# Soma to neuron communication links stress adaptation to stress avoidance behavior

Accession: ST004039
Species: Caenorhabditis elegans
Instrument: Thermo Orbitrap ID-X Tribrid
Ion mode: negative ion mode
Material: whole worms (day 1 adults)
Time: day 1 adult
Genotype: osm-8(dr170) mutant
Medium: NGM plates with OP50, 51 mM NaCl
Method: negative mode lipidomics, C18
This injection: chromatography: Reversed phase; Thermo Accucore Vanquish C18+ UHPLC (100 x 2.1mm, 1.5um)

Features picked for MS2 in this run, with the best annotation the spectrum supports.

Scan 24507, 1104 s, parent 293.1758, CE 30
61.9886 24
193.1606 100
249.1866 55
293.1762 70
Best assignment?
Ion formula C17H25O4-; adduct and structure open. Estimated probability 0.99.
Assigned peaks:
193.1606: C13H21O-
249.1866: C16H25O2- (loss of CO2)
293.1762: C17H25O4- precursor

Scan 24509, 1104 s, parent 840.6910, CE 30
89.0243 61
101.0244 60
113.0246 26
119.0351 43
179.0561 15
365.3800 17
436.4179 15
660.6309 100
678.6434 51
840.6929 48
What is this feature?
Likely formula C49H95NO9 ([M-H]-, ion C49H94NO9-). Estimated probability 0.96.
Assigned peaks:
89.0243: C3H5O3-
101.0244: C4H5O3-
113.0246: C5H5O3-
119.0351: C4H7O4-
179.0561: C6H11O6-
365.3800: C25H49O-
660.6309: C43H82NO3-
840.6929: C49H94NO9- precursor

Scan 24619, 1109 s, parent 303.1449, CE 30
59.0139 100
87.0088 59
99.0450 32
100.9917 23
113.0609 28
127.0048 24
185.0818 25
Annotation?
Ion formula C14H23O7-; adduct and structure open. Estimated probability 0.98.
Assigned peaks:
59.0139: C2H3O2-
87.0088: C3H3O3-
99.0450: C5H7O2-
113.0609: C6H9O2-
185.0818: C9H13O4-

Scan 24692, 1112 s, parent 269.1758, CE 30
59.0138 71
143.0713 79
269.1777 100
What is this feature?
Ion formula C15H25O4-; adduct and structure open. Estimated probability 0.98.
Assigned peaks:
59.0138: C2H3O2-
143.0713: C7H11O3-
269.1777: C15H25O4- precursor

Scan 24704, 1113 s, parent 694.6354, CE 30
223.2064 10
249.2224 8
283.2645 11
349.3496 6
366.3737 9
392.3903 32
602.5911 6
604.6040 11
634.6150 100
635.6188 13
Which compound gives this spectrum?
Likely formula C41H81NO3 ([M+CH3COO]-, ion C43H84NO5-). Class: Sphingolipids. Estimated probability 0.99.
Assigned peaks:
223.2064: C15H27O-
249.2224: C17H29O-
283.2645: C18H35O2-
366.3737: C24H48NO-
392.3903: C26H50NO-
604.6040: C40H78NO2- (loss of C3H6O3)
634.6150: C41H80NO3- (loss of C2H4O2)

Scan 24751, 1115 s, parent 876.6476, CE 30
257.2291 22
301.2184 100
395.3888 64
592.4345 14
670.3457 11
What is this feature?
Likely formula C51H92NO8P ([M-H]-, ion C51H91NO8P-). Class: Glycerophospholipids. Estimated probability 0.99.
Assigned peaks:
301.2184: C20H29O2-
395.3888: C26H51O2-
592.4345: C31H63NO7P-

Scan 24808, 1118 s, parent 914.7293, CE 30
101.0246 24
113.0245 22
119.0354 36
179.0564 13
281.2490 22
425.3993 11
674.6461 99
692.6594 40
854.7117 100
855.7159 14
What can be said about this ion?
Tentative: HexCer 44:1;O3 (C50H97NO9, [M+CH3COO]-). Sum composition; the individual chains are not resolved. Class: hexosylceramide.
Assigned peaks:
101.0246: C4H5O3-
113.0245: C5H5O3-
119.0354: C4H7O4-
179.0564: C6H11O6-
854.7117: C50H96NO9- (loss of C2H4O2)

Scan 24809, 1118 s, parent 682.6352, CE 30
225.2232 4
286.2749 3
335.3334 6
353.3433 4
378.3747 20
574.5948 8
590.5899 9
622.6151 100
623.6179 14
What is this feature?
Ion formula C42H84NO5-; adduct and structure open. Class: Sphingolipids. Estimated probability 1.00.
Assigned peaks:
353.3433: C23H45O2-
378.3747: C25H48NO-
574.5948: C39H76NO-
590.5899: C39H76NO2- (loss of C3H8O3)
622.6151: C40H80NO3- (loss of C2H4O2)

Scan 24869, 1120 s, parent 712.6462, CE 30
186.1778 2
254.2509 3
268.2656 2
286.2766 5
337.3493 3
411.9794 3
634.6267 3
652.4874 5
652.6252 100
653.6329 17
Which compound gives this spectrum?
Likely formula C41H83NO4 ([M+CH3COO]-, ion C43H86NO6-). Class: Sphingolipids. Estimated probability 0.97.
Assigned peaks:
652.6252: C41H82NO4- (loss of C2H4O2)

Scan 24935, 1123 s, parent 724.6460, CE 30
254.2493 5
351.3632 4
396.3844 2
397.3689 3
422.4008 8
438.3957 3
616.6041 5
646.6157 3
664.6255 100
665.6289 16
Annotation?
Likely formula C42H83NO4 ([M+CH3COO]-, ion C44H86NO6-). Class: Sphingolipids. Estimated probability 0.99.
Assigned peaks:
254.2493: C16H32NO-
351.3632: C24H47O-
422.4008: C27H52NO2-
616.6041: C41H78NO2-
664.6255: C42H82NO4- (loss of C2H4O2)

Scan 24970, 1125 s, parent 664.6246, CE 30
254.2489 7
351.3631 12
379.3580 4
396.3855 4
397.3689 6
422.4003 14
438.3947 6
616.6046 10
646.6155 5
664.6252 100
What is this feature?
Ion formula C42H82NO4-; adduct and structure open. Estimated probability 1.00.
Assigned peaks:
254.2489: C16H32NO-
351.3631: C24H47O-
379.3580: C25H47O2-
396.3855: C25H50NO2-
397.3689: C25H49O3-
422.4003: C27H52NO2-
438.3947: C27H52NO3-
616.6046: C41H78NO2- (loss of CH4O2)
646.6155: C42H80NO3- (loss of H2O)
664.6252: C42H82NO4- precursor

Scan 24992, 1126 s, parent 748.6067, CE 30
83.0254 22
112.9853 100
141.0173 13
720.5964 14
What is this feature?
Ion formula C43H81F3NO5-; adduct and structure open. Class: Sphingolipids. This ion alone may not settle the call. Estimated probability 0.96.
Assigned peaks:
112.9853: C2F3O2-
141.0173: C4H4F3O2-

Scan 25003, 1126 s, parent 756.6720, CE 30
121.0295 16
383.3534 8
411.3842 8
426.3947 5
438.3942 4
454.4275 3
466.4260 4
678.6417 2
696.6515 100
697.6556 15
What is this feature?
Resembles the [M+CH3COO]- spectrum of Cer 42:0;O4 (m/z 742.6566); the precursor differs by +CH2. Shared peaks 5, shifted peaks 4. Ion C45H90NO7-, neutral C43H87NO5. Probably one more CH2 (methylated form or homolog); the site is not known. The formula is firmer than the structure.
Assigned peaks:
383.3534: C24H47O3-
426.3947: C26H52NO3-
438.3942: C27H52NO3-
678.6417: C43H84NO4- (loss of C2H6O3)
696.6515: C43H86NO5- (loss of C2H4O2)

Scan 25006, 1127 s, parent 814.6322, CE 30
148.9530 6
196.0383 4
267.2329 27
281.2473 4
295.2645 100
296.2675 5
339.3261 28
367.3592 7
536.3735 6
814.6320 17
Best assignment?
Fragments are those of a phosphatidylethanolamine. Mass fits PE 19:1_22:0, C46H90NO8P, as [M-H]-. Chain lengths come from the fragments; sn-positions and double-bond positions are open.
Assigned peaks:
267.2329: C17H31O2-
295.2645: C19H35O2-
339.3261: C22H43O2-
367.3592: C24H47O2-
536.3735: C27H55NO7P-
814.6320: C46H89NO8P- precursor

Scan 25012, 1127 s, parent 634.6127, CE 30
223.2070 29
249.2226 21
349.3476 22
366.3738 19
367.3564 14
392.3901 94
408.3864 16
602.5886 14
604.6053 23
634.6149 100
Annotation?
Ion formula C41H80NO3-; adduct and structure open. Class: Sphingolipids. Estimated probability 0.99.
Assigned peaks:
223.2070: C15H27O-
249.2226: C17H29O-
349.3476: C24H45O-
366.3738: C24H48NO-
392.3901: C26H50NO-
602.5886: C40H76NO2- (loss of CH4O)
604.6053: C40H78NO2- (loss of CH2O)
634.6149: C41H80NO3- precursor

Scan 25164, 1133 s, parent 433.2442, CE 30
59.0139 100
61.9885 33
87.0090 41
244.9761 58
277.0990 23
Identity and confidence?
Ion formula C21H37O9-; adduct and structure open. This ion alone may not settle the call. Estimated probability 0.96.
Assigned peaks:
59.0139: C2H3O2-
87.0090: C3H3O3-

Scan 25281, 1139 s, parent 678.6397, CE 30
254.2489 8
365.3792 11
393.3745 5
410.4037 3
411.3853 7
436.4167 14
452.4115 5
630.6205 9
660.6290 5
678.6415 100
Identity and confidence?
Ion formula C43H84NO4-; adduct and structure open. Class: Sphingolipids. Estimated probability 1.00.
Assigned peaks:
254.2489: C16H32NO-
365.3792: C25H49O-
393.3745: C26H49O2-
411.3853: C26H51O3-
436.4167: C28H54NO2-
452.4115: C28H54NO3-
630.6205: C42H80NO2- (loss of CH4O2)
660.6290: C43H82NO3- (loss of H2O)
678.6415: C43H84NO4- precursor

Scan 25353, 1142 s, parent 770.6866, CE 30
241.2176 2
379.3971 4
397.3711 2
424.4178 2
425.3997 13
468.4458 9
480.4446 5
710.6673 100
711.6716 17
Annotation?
Likely formula C44H89NO5 ([M+CH3COO]-, ion C46H92NO7-). Class: Sphingolipids. Estimated probability 0.95.
Assigned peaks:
425.3997: C27H53O3-
710.6673: C44H88NO5- (loss of C2H4O2)

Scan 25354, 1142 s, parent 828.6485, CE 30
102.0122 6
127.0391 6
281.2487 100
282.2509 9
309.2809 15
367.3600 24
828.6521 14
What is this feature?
Likely formula C47H92NO8P ([M-H]-, ion C47H91NO8P-). Class: Glycerophospholipids. Estimated probability 0.97.
Assigned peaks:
127.0391: C6H7O3-
281.2487: C18H33O2-
309.2809: C20H37O2-
828.6521: C47H91NO8P- precursor

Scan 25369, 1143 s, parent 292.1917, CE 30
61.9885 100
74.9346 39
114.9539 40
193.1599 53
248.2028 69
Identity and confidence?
Ion formula C17H26NO3-; adduct and structure open. Estimated probability 0.93.
Assigned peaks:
193.1599: C13H21O- (loss of C4H5NO2)
248.2028: C16H26NO- (loss of CO2)
